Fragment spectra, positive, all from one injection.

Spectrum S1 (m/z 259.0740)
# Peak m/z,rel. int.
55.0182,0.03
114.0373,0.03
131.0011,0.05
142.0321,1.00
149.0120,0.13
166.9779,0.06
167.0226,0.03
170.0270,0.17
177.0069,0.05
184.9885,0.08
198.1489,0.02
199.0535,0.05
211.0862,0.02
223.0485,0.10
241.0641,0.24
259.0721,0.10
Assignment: C10H15N2O4S+; most likely C10H14N2O4S as [M+H]+. No structure assigned. Class: Carboxylic acids and derivatives. (p = 0.94). Observed at 2.9 min.

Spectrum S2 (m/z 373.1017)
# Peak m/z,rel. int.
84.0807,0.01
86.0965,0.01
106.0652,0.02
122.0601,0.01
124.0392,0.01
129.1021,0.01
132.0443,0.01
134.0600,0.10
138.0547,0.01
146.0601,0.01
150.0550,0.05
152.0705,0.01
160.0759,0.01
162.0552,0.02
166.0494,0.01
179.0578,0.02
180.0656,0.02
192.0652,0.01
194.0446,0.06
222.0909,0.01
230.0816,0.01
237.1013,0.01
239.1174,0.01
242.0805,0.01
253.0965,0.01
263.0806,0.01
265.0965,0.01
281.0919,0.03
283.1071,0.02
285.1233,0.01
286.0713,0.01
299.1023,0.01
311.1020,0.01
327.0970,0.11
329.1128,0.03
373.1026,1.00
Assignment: C18H17N2O7+; most likely C18H16N2O7 as [M+H]+. No structure assigned. (p = 0.93). Observed at 2.9 min.
Candidates for C18H16N2O7 [M+H]+, with the chance of each: O=C(O)C1=NC(C(=O)O)CC(C=CN2c3ccc(O)cc3CC2C(=O)O)=C1 (in silico) (0.13) | O=C(O)C1=NC(C(=O)O)CC(C=CN2c3cc(O)ccc3CC2C(=O)O)=C1 (in silico) (0.03) | other (0.84)

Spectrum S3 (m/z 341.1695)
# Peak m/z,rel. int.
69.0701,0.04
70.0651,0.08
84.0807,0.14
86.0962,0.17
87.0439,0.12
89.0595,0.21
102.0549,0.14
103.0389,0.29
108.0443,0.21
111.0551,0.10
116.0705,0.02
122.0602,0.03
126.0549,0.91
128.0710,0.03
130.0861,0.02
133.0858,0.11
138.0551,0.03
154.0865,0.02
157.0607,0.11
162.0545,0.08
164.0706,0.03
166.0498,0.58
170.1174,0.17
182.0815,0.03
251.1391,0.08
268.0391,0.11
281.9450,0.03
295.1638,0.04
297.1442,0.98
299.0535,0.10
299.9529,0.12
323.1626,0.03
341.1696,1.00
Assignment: Ion formula C16H25N2O6+; adduct and structure open. (p = 0.96). Observed at 2.9 min.

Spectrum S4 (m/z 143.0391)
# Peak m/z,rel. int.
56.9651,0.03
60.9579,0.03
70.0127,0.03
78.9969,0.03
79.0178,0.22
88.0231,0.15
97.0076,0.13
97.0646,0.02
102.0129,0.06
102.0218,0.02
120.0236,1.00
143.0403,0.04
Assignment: No confident match or formula. Observed at 2.9 min.

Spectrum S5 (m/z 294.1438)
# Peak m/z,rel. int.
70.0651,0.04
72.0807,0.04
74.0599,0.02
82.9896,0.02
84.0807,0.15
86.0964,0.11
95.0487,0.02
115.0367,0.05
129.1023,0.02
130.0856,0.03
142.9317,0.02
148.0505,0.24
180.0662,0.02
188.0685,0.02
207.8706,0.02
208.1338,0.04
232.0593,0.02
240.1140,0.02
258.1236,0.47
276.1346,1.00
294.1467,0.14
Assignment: C14H20N3O4+; most likely C14H19N3O4 as [M+H]+. No structure assigned. (p = 0.96). Observed at 3.0 min.

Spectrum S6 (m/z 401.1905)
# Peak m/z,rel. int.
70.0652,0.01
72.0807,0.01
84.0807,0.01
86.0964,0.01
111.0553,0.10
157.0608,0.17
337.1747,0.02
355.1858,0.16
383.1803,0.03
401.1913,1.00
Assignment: Ion formula probably C18H29N2O8+. (p = 0.73). Observed at 3.0 min.

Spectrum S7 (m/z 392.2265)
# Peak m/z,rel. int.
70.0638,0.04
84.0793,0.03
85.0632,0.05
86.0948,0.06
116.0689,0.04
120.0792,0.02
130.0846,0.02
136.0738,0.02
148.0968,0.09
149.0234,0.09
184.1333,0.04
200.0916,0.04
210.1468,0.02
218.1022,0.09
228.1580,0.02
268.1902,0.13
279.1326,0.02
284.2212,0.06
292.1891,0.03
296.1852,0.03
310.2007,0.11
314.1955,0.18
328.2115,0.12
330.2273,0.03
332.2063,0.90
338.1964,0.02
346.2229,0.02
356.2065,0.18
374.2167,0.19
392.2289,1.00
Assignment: C18H34NO8+; most likely C18H33NO8 as [M+H]+. No structure assigned. (p = 0.93). Observed at 3.0 min.

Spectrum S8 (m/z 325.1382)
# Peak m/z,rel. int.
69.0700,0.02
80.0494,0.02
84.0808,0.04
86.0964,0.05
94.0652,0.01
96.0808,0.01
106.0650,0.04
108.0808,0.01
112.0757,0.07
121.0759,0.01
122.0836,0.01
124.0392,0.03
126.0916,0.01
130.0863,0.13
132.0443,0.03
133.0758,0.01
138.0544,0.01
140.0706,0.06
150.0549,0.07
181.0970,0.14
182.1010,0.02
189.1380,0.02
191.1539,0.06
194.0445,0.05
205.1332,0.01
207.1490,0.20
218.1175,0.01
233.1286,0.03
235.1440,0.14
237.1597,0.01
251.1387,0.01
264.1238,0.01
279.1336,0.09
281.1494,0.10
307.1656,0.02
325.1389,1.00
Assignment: C15H21N2O6+; most likely C15H20N2O6 as [M+H]+. No structure assigned. Class: Carboxylic acids and derivatives. (p = 0.94). Observed at 3.0 min.
Candidates for C15H20N2O6 [M+H]+, with the chance of each: CCC(C)C(N=CC=C1C=C(C(=O)O)NC(C(=O)O)C1)C(=O)O (0.24) | CC(C)CC(N=CC=C1C=C(C(=O)O)NC(C(=O)O)C1)C(=O)O (0.16) | CCCCC(N=CC=C1C=C(C(=O)O)NC(C(=O)O)C1)C(=O)O (0.05) | other (0.55)

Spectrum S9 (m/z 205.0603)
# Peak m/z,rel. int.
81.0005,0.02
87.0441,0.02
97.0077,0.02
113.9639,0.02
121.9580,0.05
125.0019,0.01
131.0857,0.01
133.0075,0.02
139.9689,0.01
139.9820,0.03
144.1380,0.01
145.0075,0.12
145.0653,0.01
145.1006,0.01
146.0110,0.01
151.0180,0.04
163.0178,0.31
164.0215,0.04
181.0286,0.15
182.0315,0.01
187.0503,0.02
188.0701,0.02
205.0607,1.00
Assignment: No annotation. Observed at 3.0 min.

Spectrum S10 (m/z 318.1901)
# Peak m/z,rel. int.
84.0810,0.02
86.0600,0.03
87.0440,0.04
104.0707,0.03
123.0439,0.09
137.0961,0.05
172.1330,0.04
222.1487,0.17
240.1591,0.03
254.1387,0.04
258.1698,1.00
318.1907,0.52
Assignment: C15H28NO6+; most likely C15H27NO6 as [M+H]+. No structure assigned. Class: Carboxylic acids and derivatives. (p = 0.87). Observed at 3.0 min.

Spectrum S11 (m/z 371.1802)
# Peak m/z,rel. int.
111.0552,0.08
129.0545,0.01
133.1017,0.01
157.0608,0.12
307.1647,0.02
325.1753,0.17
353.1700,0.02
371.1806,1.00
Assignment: Ion formula probably C17H27N2O7+. (p = 0.68). Observed at 3.1 min.

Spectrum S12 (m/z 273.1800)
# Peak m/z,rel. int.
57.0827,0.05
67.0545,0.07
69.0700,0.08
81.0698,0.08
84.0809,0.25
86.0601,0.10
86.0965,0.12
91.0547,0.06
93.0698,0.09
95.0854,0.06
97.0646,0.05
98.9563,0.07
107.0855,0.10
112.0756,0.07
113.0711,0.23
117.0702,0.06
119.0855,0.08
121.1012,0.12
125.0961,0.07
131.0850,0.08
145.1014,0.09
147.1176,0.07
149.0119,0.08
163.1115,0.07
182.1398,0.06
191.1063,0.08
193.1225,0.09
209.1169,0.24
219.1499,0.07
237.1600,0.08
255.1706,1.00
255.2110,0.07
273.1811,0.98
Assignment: Ion formula probably C13H25N2O4+. (p = 0.77). Observed at 3.1 min.

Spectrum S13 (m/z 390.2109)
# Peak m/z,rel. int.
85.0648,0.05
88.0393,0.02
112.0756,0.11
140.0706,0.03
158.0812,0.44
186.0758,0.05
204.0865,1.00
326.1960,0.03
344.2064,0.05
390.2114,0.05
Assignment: Ion formula C18H32NO8+; adduct and structure open. Class: Carboxylic acids and derivatives. (p = 0.99). Observed at 3.1 min.

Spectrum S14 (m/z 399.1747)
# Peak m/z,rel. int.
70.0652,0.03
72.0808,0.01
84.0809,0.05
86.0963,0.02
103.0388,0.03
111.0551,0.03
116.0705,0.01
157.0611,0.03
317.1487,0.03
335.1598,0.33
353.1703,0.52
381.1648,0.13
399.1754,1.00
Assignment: Formula only (level 4): C18H26N2O8, [M+H]+. Observed at 3.1 min.

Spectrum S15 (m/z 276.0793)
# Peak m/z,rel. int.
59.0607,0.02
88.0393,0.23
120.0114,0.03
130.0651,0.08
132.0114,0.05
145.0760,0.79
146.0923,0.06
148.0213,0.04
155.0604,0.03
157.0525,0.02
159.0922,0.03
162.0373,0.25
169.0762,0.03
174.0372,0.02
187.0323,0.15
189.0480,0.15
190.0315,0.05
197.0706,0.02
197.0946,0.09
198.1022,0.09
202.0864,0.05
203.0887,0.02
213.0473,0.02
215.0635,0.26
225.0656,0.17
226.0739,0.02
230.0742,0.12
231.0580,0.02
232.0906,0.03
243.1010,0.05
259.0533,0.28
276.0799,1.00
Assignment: C13H14N3O2S+; most likely C13H13N3O2S as [M+H]+. No structure assigned. Class: Carboxylic acids and derivatives. (p = 0.83). Observed at 3.2 min.

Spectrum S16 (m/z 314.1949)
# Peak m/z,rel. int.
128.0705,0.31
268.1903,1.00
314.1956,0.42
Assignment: C16H28NO5+; most likely C16H27NO5 as [M+H]+. No structure assigned. (p = 0.72). Observed at 3.3 min.

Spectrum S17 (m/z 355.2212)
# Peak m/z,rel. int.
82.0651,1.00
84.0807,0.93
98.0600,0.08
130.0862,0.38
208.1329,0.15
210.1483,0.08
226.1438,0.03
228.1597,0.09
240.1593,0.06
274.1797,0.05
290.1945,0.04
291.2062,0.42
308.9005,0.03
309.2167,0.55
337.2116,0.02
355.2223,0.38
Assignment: Ion formula probably C18H31N2O5+. Another ion of the same compound would help confirm this. (p = 0.82). Observed at 3.3 min.

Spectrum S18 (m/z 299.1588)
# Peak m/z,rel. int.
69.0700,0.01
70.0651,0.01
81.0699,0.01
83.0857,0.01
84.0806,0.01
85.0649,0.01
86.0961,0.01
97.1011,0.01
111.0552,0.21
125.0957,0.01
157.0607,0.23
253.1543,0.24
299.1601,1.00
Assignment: Ion formula probably C14H23N2O5+. (p = 0.73). Observed at 3.3 min.

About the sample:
Organism or sample type: Gorilla gorilla
Mass spectrometer: Q Exactive
Run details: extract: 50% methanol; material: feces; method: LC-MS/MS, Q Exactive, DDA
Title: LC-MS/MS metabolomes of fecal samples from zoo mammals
